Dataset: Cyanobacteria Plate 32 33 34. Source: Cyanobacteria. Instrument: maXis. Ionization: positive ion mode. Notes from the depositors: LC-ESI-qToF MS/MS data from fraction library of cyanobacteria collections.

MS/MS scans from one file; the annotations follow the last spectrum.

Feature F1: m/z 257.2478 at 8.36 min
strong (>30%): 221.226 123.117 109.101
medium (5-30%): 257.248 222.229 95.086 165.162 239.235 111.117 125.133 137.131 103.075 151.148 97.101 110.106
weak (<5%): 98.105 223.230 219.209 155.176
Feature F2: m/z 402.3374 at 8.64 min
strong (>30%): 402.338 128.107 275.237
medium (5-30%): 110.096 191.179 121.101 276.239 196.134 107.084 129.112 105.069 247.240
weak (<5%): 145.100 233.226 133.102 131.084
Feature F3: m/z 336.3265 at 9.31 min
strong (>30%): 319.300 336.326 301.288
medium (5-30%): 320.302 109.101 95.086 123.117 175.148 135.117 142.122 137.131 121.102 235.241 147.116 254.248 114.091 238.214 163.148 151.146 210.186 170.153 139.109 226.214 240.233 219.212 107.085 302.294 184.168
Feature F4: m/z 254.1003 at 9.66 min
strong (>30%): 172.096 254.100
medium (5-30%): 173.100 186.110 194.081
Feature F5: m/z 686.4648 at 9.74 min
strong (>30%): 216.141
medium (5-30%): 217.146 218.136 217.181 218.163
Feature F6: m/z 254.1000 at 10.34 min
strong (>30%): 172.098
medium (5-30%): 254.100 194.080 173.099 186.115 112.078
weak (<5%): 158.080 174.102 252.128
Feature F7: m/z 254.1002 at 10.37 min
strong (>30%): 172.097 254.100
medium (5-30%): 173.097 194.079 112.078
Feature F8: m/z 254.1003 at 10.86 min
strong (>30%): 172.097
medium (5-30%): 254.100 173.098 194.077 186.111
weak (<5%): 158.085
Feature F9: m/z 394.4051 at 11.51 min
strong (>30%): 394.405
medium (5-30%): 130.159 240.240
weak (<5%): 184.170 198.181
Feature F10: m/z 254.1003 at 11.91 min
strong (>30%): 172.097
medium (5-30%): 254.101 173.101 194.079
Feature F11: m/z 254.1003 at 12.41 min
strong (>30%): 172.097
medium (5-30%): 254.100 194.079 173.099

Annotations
F1 (257.2478): Ion formula C16H33O2+; adduct and structure open.
Assigned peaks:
  257.248 precursor
  221.226 C16H29+ (2 H2O lost)
  137.131 C10H17+
  125.133 C9H17+
  123.117 C9H15+
  111.117 C8H15+
  109.101 C8H13+
  103.075 C5H11O2+
  97.101 C7H13+
  95.086 C7H11+
F2 (402.3374): Tentative composition C26H44NO2+.
Assigned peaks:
  402.338 precursor
  275.237 C19H31O+
  233.226 C17H29+
  196.134 C11H18NO2+
  191.179 C14H23+
  145.100 C11H13+
  133.102 C10H13+
  128.107 C7H14NO+
  121.101 C9H13+
  110.096 C7H12N+
  107.084 C8H11+
  105.069 C8H9+
F3 (336.3265): Tentative composition C22H42NO+.
Assigned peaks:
  336.326 precursor
  319.300 C22H39O+ (NH3 lost)
  301.288 C22H37+ (H2O + NH3 lost)
  254.248 C16H32NO+ (C6H10 lost)
  240.233 C15H30NO+ (C7H12 lost)
  235.241 C17H31+
  210.186 C13H24NO+
  175.148 C13H19+
  170.153 C10H20NO+
  163.148 C12H19+
  147.116 C11H15+
  142.122 C8H16NO+
  135.117 C10H15+
  123.117 C9H15+
  121.102 C9H13+
  114.091 C6H12NO+
  109.101 C8H13+
  107.085 C8H11+
  95.086 C7H11+
F4 (254.1003): C10H17NNaO5+; most likely C10H17NO5 as [M+Na]+. No structure assigned.
Assigned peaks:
  254.100 precursor
  194.081 C10H12NO3+ (H5NaO2 lost)
  172.096 C8H14NO3+ (C2H3NaO2 lost)
Candidates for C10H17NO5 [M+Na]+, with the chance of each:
  2-[acetyl(2-acetyloxyethyl)amino]ethyl acetate, CC(=O)OCCN(CCOC(C)=O)C(C)=O: 42%
  (2-acetamido-3-acetyloxybutyl) acetate, CC(=O)NC(COC(C)=O)C(C)OC(C)=O: 4%
  CC(=O)OCC(COC(C)=O)N(C)C(C)=O (in silico): 3%
  none of these: 51%
F5 (686.4648): Unknown.
F6 (254.1000): C10H17NNaO5+; most likely C10H17NO5 as [M+Na]+. No structure assigned.
Assigned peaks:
  254.100 precursor
  194.080 C8H13NNaO3+ (C2H4O2 lost)
  172.098 C8H14NO3+ (C2H3NaO2 lost)
  158.080 C7H12NO3+ (C3H5NaO2 lost)
Candidates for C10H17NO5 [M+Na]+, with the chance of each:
  2-[acetyl(2-acetyloxyethyl)amino]ethyl acetate, CC(=O)OCCN(CCOC(C)=O)C(C)=O: 42%
  (2-acetamido-3-acetyloxybutyl) acetate, CC(=O)NC(COC(C)=O)C(C)OC(C)=O: 4%
  CC(=O)OCC(COC(C)=O)N(C)C(C)=O (in silico): 3%
  none of these: 51%
F7 (254.1002): C10H17NNaO5+; most likely C10H17NO5 as [M+Na]+. No structure assigned.
Assigned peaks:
  254.100 precursor
  194.079 C8H13NNaO3+ (C2H4O2 lost)
  172.097 C8H14NO3+ (C2H3NaO2 lost)
Candidates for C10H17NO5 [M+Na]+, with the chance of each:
  2-[acetyl(2-acetyloxyethyl)amino]ethyl acetate, CC(=O)OCCN(CCOC(C)=O)C(C)=O: 42%
  (2-acetamido-3-acetyloxybutyl) acetate, CC(=O)NC(COC(C)=O)C(C)OC(C)=O: 4%
  CC(=O)OCC(COC(C)=O)N(C)C(C)=O (in silico): 3%
  none of these: 51%
F8 (254.1003): C10H17NNaO5+; most likely C10H17NO5 as [M+Na]+. No structure assigned.
Assigned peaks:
  254.100 precursor
  172.097 C8H14NO3+ (C2H3NaO2 lost)
Candidates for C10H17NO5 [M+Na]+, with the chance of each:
  2-[acetyl(2-acetyloxyethyl)amino]ethyl acetate, CC(=O)OCCN(CCOC(C)=O)C(C)=O: 42%
  (2-acetamido-3-acetyloxybutyl) acetate, CC(=O)NC(COC(C)=O)C(C)OC(C)=O: 4%
  CC(=O)OCC(COC(C)=O)N(C)C(C)=O (in silico): 3%
  none of these: 51%
F9 (394.4051): Ion formula C26H52NO+; adduct and structure open.
Assigned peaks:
  394.405 precursor
  184.170 C11H22NO+
  130.159 C8H20N+
Candidates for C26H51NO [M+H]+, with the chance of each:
  N,N-dibutyloctadec-9-enamide, CCCCCCCCC=CCCCCCCCC(=O)N(CCCC)CCCC: 35%
  N-octyloctadec-9-enamide, CCCCCCCCC=CCCCCCCCC(=O)NCCCCCCCC: 4%
  N,N-dibutyloctadec-2-enamide, CCCCCCCCCCCCCCCC=CC(=O)N(CCCC)CCCC: 4%
  none of these: 57%
F10 (254.1003): C10H17NNaO5+; most likely C10H17NO5 as [M+Na]+. No structure assigned.
Assigned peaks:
  254.101 precursor
  194.079 C8H13NNaO3+ (C2H4O2 lost)
  172.097 C8H14NO3+ (C2H3NaO2 lost)
Candidates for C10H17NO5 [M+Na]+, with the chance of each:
  2-[acetyl(2-acetyloxyethyl)amino]ethyl acetate, CC(=O)OCCN(CCOC(C)=O)C(C)=O: 42%
  (2-acetamido-3-acetyloxybutyl) acetate, CC(=O)NC(COC(C)=O)C(C)OC(C)=O: 4%
  CC(=O)OCC(COC(C)=O)N(C)C(C)=O (in silico): 3%
  none of these: 51%
F11 (254.1003): C10H17NNaO5+; most likely C10H17NO5 as [M+Na]+. No structure assigned.
Assigned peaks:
  254.100 precursor
  194.079 C8H13NNaO3+ (C2H4O2 lost)
  172.097 C8H14NO3+ (C2H3NaO2 lost)
Candidates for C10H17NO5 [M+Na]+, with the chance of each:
  2-[acetyl(2-acetyloxyethyl)amino]ethyl acetate, CC(=O)OCCN(CCOC(C)=O)C(C)=O: 42%
  (2-acetamido-3-acetyloxybutyl) acetate, CC(=O)NC(COC(C)=O)C(C)OC(C)=O: 4%
  CC(=O)OCC(COC(C)=O)N(C)C(C)=O (in silico): 3%
  none of these: 51%
